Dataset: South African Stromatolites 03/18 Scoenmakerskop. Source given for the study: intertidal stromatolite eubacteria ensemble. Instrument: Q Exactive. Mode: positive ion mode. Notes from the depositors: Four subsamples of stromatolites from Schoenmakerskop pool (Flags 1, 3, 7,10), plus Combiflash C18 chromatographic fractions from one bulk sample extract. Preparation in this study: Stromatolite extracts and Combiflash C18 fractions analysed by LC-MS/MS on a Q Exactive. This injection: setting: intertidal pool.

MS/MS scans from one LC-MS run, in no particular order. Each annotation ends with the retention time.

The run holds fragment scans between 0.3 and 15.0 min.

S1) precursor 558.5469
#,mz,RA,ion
1,75.044,18,C3H7O2+
2,81.070,19,C6H9+
3,83.086,18,C6H11+
4,85.065,27,C5H9O+
5,85.101,18,C6H13+
6,93.055,14,C3H9O3+
7,95.086,31,C7H11+
8,97.101,18,C7H13+
9,99.081,24,C6H11O+
10,101.096,6,C6H13O+
11,109.101,19,C8H13+
12,111.117,6,C8H15+
13,113.096,8,C7H13O+
14,123.117,14,C9H15+
15,125.133,5,C9H17+
16,137.133,13,C10H17+
17,151.148,9,C11H19+
18,221.227,28,C16H29+
19,239.237,100,C16H31O+
20,257.248,19,C16H33O2+
21,313.275,12,
22,331.284,8,C19H39O4+
23,523.510,4,C34H67O3+
Assignment: The ion is C34H72NO4+. Another ion of the same compound would help confirm this. (p = 0.92). Eluted at 11.56 min.

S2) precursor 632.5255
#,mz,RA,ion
1,79.055,22,C6H7+
2,81.070,63,C6H9+
3,83.086,14,C6H11+
4,91.054,15,C7H7+
5,93.070,38,C7H9+
6,95.086,52,C7H11+
7,97.101,11,C7H13+
8,105.070,17,C8H9+
9,107.086,28,C8H11+
10,109.101,27,C8H13+
11,119.086,15,C9H11+
12,121.101,26,C9H13+
13,123.117,15,C9H15+
14,131.086,13,C10H11+
15,133.101,17,C10H13+
16,135.117,26,C10H15+
17,137.132,9,C10H17+
18,145.101,10,C11H13+
19,147.117,14,C11H15+
20,149.133,11,C11H17+
21,161.133,11,C12H17+
22,163.149,8,C12H19+
23,243.211,8,C18H27+
24,261.221,22,C18H29O+
25,335.258,36,C21H35O3+
26,337.274,47,C21H37O3+
27,597.487,100,C39H65O4+
28,615.498,8,C39H67O5+
Assignment: [M+NH4]+ of DG 18:2_18:3, C39H66O5 (rule-based lipid annotation). Eluted at 11.06 min.

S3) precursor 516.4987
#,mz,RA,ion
1,81.070,54,C6H9+
2,83.086,67,C6H11+
3,85.101,15,C6H13+
4,89.060,59,
5,95.086,100,C7H11+
6,97.101,63,C7H13+
7,103.075,46,C5H11O2+
8,109.101,75,C8H13+
9,111.117,35,C8H15+
10,121.086,83,C5H13O3+
11,123.117,37,C9H15+
12,125.132,14,C9H17+
13,137.133,19,C10H17+
14,139.148,6,C10H19+
15,151.148,14,C11H19+
16,165.164,9,C12H21+
17,179.179,6,C13H23+
18,361.383,34,
19,379.394,68,
20,499.472,14,C31H63O4+
Assignment: Likely formula C31H62O4 ([M+NH4]+, ion C31H66NO4+). (p = 0.96). Eluted at 11.27 min.

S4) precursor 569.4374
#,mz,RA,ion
1,81.070,50,
2,91.054,19,
3,93.070,49,C7H9+
4,95.086,67,C7H11+
5,105.070,46,C8H9+
6,107.086,55,C8H11+
7,109.101,58,C8H13+
8,119.086,100,C9H11+
9,121.101,69,C9H13+
10,123.117,34,
11,131.086,25,C10H11+
12,133.101,62,C10H13+
13,135.117,29,C10H15+
14,143.086,21,C11H11+
15,145.101,66,C11H13+
16,147.117,32,C11H15+
17,157.101,37,C12H13+
18,159.117,56,C12H15+
19,167.106,22,
20,171.117,22,C13H15+
21,173.133,29,C13H17+
22,175.148,37,C13H19+
23,183.117,20,C14H15+
24,185.132,22,C14H17+
25,187.148,20,C14H19+
26,197.132,24,C15H17+
27,211.148,19,C16H19+
28,291.157,40,
Assignment: Formula C40H56O2, ion [M+H]+. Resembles Zeaxanthin (CC(C=CC=C(C)C=CC1=C(C)CC(O)CC1(C)C)=CC=CC=C(C)C=CC=C(C)C=CC1=C(C)CC(O)CC1(C)C) but not peak for peak; possibly an isomer. Belongs to Lipids and lipid-like molecules / Prenol lipids. Eluted at 11.20 min.

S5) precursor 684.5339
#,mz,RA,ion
1,81.070,72,C6H9+
2,83.086,15,C6H11+
3,93.070,26,C7H9+
4,95.086,96,C7H11+
5,97.101,11,C7H13+
6,105.070,11,C8H9+
7,107.086,43,C8H11+
8,109.101,64,C8H13+
9,119.085,23,C9H11+
10,121.101,45,C9H13+
11,123.117,50,C9H15+
12,133.101,15,C10H13+
13,135.117,47,C10H15+
14,137.132,30,C10H17+
15,147.117,18,C11H15+
16,149.133,49,C11H17+
17,161.132,16,C12H17+
18,163.148,33,C12H19+
19,171.081,14,C12H11O+
20,175.148,18,C13H19+
21,177.163,21,C13H21+
22,187.076,100,C12H11O2+
23,189.164,15,C14H21+
24,191.180,19,C14H23+
25,203.180,11,C15H23+
26,213.092,19,C14H13O2+
27,227.106,22,C15H15O2+
28,253.123,18,C17H17O2+
Assignment: Likely formula C46H66O3 ([M+NH4]+, ion C46H70NO3+). Likely class: Prenol lipids. (p = 0.95). Eluted at 11.96 min.

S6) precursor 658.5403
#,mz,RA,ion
1,79.054,19,C6H7+
2,81.070,43,C6H9+
3,91.054,20,C7H7+
4,93.070,20,C7H9+
5,95.086,38,C7H11+
6,97.101,9,C7H13+
7,105.070,15,C8H9+
8,107.086,18,C8H11+
9,109.101,21,C8H13+
10,119.086,28,C9H11+
11,121.101,19,C9H13+
12,123.117,11,C9H15+
13,131.086,14,C10H11+
14,133.101,17,C10H13+
15,135.117,12,C10H15+
16,145.101,10,C11H13+
17,147.117,12,C11H15+
18,161.132,12,C12H17+
19,171.117,9,C13H15+
20,175.148,11,C13H19+
21,185.133,10,C14H17+
22,189.164,12,C14H21+
23,203.179,22,C15H23+
24,269.226,25,C20H29+
25,287.236,18,C20H31O+
26,337.274,100,C21H37O3+
27,361.273,10,C23H37O3+
28,623.503,38,C41H67O4+
Assignment: Fragments are those of a diacylglycerol. Mass fits DG 18:2_20:4, C41H68O5, as [M+NH4]+. Eluted at 11.29 min.

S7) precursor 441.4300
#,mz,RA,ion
1,81.070,4,C6H9+
2,83.086,57,C6H11+
3,85.101,24,C6H13+
4,97.101,100,C7H13+
5,111.117,53,C8H15+
6,125.133,21,C9H17+
7,139.148,5,C10H19+
Assignment: The ion is C28H57O3+. (p = 0.97). Eluted at 11.15 min.

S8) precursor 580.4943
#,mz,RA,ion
1,79.054,4,C6H7+
2,81.070,9,C6H9+
3,83.086,4,C6H11+
4,93.070,7,C7H9+
5,95.086,13,C7H11+
6,109.101,18,C8H13+
7,125.097,4,C8H13O+
8,135.117,5,C10H15+
9,139.076,7,C8H11O2+
10,147.117,4,C11H15+
11,149.132,16,C11H17+
12,151.148,11,C11H19+
13,167.143,7,C11H19O+
14,195.138,100,C12H19O2+
15,285.242,5,C17H33O3+
16,313.273,6,C19H37O3+
17,335.259,4,C21H35O3+
18,517.463,6,C34H61O3+
19,545.457,12,C35H61O4+
Assignment: Likely formula C35H62O5 ([M+NH4]+, ion C35H66NO5+). (p = 0.74). Eluted at 11.02 min.

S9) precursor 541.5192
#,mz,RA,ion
1,75.044,19,C3H7O2+
2,81.070,33,C6H9+
3,83.086,32,C6H11+
4,85.065,39,C5H9O+
5,85.101,28,C6H13+
6,91.904,6,
7,93.055,16,C3H9O3+
8,95.086,44,C7H11+
9,97.101,20,C7H13+
10,99.080,35,C6H11O+
11,101.096,7,C6H13O+
12,109.101,25,C8H13+
13,111.117,11,C8H15+
14,113.096,7,C7H13O+
15,123.117,22,C9H15+
16,125.132,11,C9H17+
17,127.112,6,C8H15O+
18,137.133,17,C10H17+
19,151.148,13,C11H19+
20,165.164,5,C12H21+
21,221.226,21,C16H29+
22,239.237,100,C16H31O+
23,257.247,14,C16H33O2+
24,346.412,4,
25,478.231,4,
Assignment: The ion is C34H69O4+. (p = 1.00). Eluted at 11.56 min.

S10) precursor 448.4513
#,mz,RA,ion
1,81.070,10,C6H9+
2,83.086,16,C6H11+
3,93.070,3,C7H9+
4,95.086,8,C7H11+
5,97.101,16,C7H13+
6,107.085,3,C8H11+
7,109.101,4,C8H13+
8,111.117,5,C8H15+
9,121.101,7,C9H13+
10,123.117,3,C9H15+
11,135.117,6,C10H15+
12,149.132,3,C11H17+
13,212.237,68,C14H30N+
14,219.211,4,C16H27+
15,237.222,6,C16H29O+
16,254.248,4,C16H32NO+
17,266.248,11,C17H32NO+
18,448.451,100,C30H58NO+ (precursor)
Assignment: Best ion formula, uncertain: C30H58NO+. (p = 0.57). Eluted at 11.15 min.

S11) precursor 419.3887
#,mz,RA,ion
1,79.054,1,C6H7+
2,81.070,1,C6H9+
3,85.101,3,C6H13+
4,107.086,19,C8H11+
5,109.101,12,C8H13+
6,121.101,1,C9H13+
7,125.096,15,C8H13O+
8,139.112,1,C9H15O+
9,141.091,2,C8H13O2+
10,153.091,16,C9H13O2+
11,167.107,7,C10H15O2+
12,171.102,1,
13,181.122,5,C11H17O2+
14,195.138,5,C12H19O2+
15,209.154,4,C13H21O2+
16,223.169,4,C14H23O2+
17,237.185,2,C15H25O2+
18,251.201,1,C16H27O2+
19,265.216,2,C17H29O2+
20,279.232,1,C18H31O2+
21,293.247,2,C19H33O2+
22,307.263,1,C20H35O2+
23,363.327,1,C24H43O2+
24,419.389,100,C28H51O2+ (precursor)
Assignment: Best ion formula, uncertain: C28H51O2+. (p = 0.53). Eluted at 11.00 min.
